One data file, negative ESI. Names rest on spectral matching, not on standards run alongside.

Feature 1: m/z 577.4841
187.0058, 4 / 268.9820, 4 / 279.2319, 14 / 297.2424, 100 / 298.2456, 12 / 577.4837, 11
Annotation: Likely formula C36H66O5 ([M-H]-, ion C36H65O5-). (p = 0.99). CE 25.
Structure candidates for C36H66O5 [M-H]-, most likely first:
- CCCCCCC(O)CC=CCCCCCCCC(=O)OC(CC=CCCCCCCCC(=O)O)CCCCCC 33%
- CCCCCCC(O)CC=CCCCCCCCC(=O)OC(=O)CCCCCCCC=CCC(O)CCCCCC 6%
- CCCCCCC(CC=CCCCCCCCC(=O)O)OC(CC=CCCCCCCCC(=O)O)CCCCCC 4%
- CCCCCC=CCC(CCCCCCCCC(=O)O)OC(CC=CCCCCC)CCCCCCCCC(=O)O 3%
- 13-[(Z)-13-hydroxyoctadec-9-enoyl]oxyoctadec-9-enoic acid, CCCCCC(O)CCC=CCCCCCCCC(=O)OC(CCC=CCCCCCCCC(=O)O)CCCCC 3%
- none of these 51%

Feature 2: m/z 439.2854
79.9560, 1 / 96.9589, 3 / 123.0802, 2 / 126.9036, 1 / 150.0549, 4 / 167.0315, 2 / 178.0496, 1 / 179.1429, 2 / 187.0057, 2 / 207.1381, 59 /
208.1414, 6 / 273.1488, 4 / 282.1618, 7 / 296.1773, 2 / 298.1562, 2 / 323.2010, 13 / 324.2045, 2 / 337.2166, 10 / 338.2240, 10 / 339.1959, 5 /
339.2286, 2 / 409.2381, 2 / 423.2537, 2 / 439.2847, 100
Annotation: Likely formula C28H40O4 ([M-H]-, ion C28H39O4-). (p = 0.95). CE 50.

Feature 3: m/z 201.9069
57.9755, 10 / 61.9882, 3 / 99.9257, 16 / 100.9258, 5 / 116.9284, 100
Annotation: Unknown. CE 40.

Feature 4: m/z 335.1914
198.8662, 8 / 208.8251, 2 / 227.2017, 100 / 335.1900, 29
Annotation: Likely formula C16H32O5S ([M-H]-, ion C16H31O5S-). Class: Fatty Acyls. (p = 0.98). CE 25.
Structure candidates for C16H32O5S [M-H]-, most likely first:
- 2-tetradecanoyloxyethanesulfonic acid, CCCCCCCCCCCCCC(=O)OCCS(=O)(=O)O 46%
- none of these 54%

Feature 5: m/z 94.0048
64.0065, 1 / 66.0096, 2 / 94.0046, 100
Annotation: Likely formula C3HN3O ([M-H]-, ion C3N3O-). (p = 0.97). CE 10.
Structure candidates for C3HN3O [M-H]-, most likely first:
- 2-hydroxyiminopropanedinitrile, N#CC(C#N)=NO 31%
- none of these 69%

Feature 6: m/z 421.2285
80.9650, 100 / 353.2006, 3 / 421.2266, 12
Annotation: Likely formula C20H38O7S ([M-H]-, ion C20H37O7S-). (p = 0.96). CE 30.
Structure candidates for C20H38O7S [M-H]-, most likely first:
- Docusate, CCCCC(CC)COC(=O)CC(C(=O)OCC(CC)CCCC)S(=O)(=O)O 22%
- 1,4-dioctoxy-1,4-dioxobutane-2-sulfonic acid, CCCCCCCCOC(=O)CC(C(=O)OCCCCCCCC)S(=O)(=O)O 4%
- none of these 74%

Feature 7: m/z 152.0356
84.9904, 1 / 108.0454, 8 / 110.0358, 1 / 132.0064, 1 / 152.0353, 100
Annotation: Likely formula C7H7NO3 ([M-H]-, ion C7H6NO3-). (p = 0.99). CE 10.
Structure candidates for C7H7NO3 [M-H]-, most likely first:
- 3-amino-5-hydroxybenzoic acid, Nc1cc(O)cc(C(=O)O)c1 26%
- 4-aminosalicylic acid, Nc1ccc(C(=O)O)c(O)c1 5%
- 3-Hydroxyanthranilic acid, Nc1c(O)cccc1C(=O)O 4%
- none of these 65%

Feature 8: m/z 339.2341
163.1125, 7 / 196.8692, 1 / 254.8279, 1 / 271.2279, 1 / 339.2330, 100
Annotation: Likely formula C23H32O2 ([M-H]-, ion C23H31O2-). Class: Benzene and substituted derivatives. (p = 0.98). CE 20.
Structure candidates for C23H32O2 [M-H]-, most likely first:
- 2,2`-Methylenebis(6-tert-butyl-p-cresol), Cc1cc(Cc2cc(C)cc(C(C)(C)C)c2O)c(O)c(C(C)(C)C)c1 32%
- Cc1ccc(Cc2ccc(C)c(C(C)(C)C)c2O)c(O)c1C(C)(C)C 4%
- none of these 64%

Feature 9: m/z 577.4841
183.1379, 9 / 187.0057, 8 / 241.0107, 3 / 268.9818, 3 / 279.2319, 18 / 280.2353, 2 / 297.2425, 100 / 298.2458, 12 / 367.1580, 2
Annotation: Likely formula C36H66O5 ([M-H]-, ion C36H65O5-). Class: Fatty Acyls. (p = 0.99). CE 30.
Structure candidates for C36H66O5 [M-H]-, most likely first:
- CCCCCCC(O)CC=CCCCCCCCC(=O)OC(CC=CCCCCCCCC(=O)O)CCCCCC 33%
- CCCCCCC(O)CC=CCCCCCCCC(=O)OC(=O)CCCCCCCC=CCC(O)CCCCCC 6%
- CCCCCCC(CC=CCCCCCCCC(=O)O)OC(CC=CCCCCCCCC(=O)O)CCCCCC 4%
- CCCCCC=CCC(CCCCCCCCC(=O)O)OC(CC=CCCCCC)CCCCCCCCC(=O)O 3%
- 13-[(Z)-13-hydroxyoctadec-9-enoyl]oxyoctadec-9-enoic acid, CCCCCC(O)CCC=CCCCCCCCC(=O)OC(CCC=CCCCCCCCC(=O)O)CCCCC 3%
- none of these 51%

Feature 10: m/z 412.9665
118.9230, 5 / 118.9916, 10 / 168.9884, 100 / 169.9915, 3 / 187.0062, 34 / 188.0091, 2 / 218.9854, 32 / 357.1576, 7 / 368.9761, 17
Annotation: C8HF15O2, seen as [M-H]-. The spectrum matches Perfluorooctanoic acid, FC(F)(C(=O)O)C(F)(F)C(F)(F)C(F)(F)C(F)(F)C(F)(F)C(F)(F)F (MSI level 2). A positional isomer or stereoisomer could give the same spectrum. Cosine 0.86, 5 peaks. CE 25.

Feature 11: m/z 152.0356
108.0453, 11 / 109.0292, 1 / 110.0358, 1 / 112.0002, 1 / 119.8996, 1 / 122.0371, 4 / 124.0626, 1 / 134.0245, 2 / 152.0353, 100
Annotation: Likely formula C7H7NO3 ([M-H]-, ion C7H6NO3-). (p = 0.97). CE 15.
Structure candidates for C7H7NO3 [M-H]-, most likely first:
- 4-methyl-6-nitrosobenzene-1,3-diol, Cc1cc(N=O)c(O)cc1O 5%
- 5-methyl-4-nitrosobenzene-1,3-diol, Cc1cc(O)cc(O)c1N=O 5%
- none of these 90%

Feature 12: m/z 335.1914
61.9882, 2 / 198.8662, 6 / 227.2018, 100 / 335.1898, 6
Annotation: Likely formula C16H32O5S ([M-H]-, ion C16H31O5S-). Class: Fatty Acyls. (p = 0.98). CE 30.
Structure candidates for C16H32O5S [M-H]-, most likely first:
- 2-tetradecanoyloxyethanesulfonic acid, CCCCCCCCCCCCCC(=O)OCCS(=O)(=O)O 46%
- none of these 54%

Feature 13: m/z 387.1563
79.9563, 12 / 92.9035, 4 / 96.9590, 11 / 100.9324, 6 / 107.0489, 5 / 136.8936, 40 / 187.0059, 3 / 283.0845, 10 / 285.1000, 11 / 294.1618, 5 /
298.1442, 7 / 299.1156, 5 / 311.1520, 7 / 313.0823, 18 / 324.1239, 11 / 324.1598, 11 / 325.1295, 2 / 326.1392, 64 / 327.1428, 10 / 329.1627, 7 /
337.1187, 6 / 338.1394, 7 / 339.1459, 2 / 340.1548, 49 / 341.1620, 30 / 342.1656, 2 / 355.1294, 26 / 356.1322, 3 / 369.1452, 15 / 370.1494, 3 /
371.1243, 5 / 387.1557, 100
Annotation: Likely formula C20H24N2O6 ([M-H]-, ion C20H23N2O6-). (p = 0.98). CE 50.

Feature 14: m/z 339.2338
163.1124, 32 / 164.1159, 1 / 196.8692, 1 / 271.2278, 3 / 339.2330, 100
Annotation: Likely formula C23H32O2 ([M-H]-, ion C23H31O2-). Class: Benzene and substituted derivatives. (p = 0.98). CE 25.
Structure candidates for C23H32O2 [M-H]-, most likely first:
- 2,2`-Methylenebis(6-tert-butyl-p-cresol), Cc1cc(Cc2cc(C)cc(C(C)(C)C)c2O)c(O)c(C(C)(C)C)c1 32%
- 2-[(2-hydroxy-5-pentylphenyl)methyl]-4-pentylphenol, CCCCCc1ccc(O)c(Cc2cc(CCCCC)ccc2O)c1 5%
- Cc1ccc(Cc2ccc(C)c(C(C)(C)C)c2O)c(O)c1C(C)(C)C 4%
- Cc1cc(Cc2cc(C)cc(C(C)(C)C)c2O)c(O)c(CC(C)C)c1 3%
- none of these 56%

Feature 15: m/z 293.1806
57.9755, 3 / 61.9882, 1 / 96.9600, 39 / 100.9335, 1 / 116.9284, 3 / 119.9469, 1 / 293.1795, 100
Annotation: Likely formula C14H30O4S ([M-H]-, ion C14H29O4S-). Class: Organic sulfuric acids and derivatives. (p = 0.99). CE 30.
Structure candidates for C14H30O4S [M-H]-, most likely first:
- sodium-tetradecyl-sulfate, CCCCC(CC)CCC(CC(C)C)OS(=O)(=O)O 30%
- Myristyl sulfate, CCCCCCCCCCCCCCOS(=O)(=O)O 28%
- none of these 42%

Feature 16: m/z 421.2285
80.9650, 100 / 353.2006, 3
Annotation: Likely formula C20H38O7S ([M-H]-, ion C20H37O7S-). Class: Fatty Acyls. (p = 0.96). CE 40.
Structure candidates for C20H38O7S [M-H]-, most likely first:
- Docusate, CCCCC(CC)COC(=O)CC(C(=O)OCC(CC)CCCC)S(=O)(=O)O 22%
- 1,4-dioctoxy-1,4-dioxobutane-2-sulfonic acid, CCCCCCCCOC(=O)CC(C(=O)OCCCCCCCC)S(=O)(=O)O 4%
- none of these 74%

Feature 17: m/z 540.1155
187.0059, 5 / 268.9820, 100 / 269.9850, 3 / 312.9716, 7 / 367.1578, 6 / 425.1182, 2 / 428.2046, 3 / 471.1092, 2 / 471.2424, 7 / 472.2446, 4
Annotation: Unassigned. CE 25.

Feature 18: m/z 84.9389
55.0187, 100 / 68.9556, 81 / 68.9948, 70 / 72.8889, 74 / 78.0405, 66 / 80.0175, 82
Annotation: Not annotated. CE 40.

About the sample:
Source given for the study: Homo sapiens
Data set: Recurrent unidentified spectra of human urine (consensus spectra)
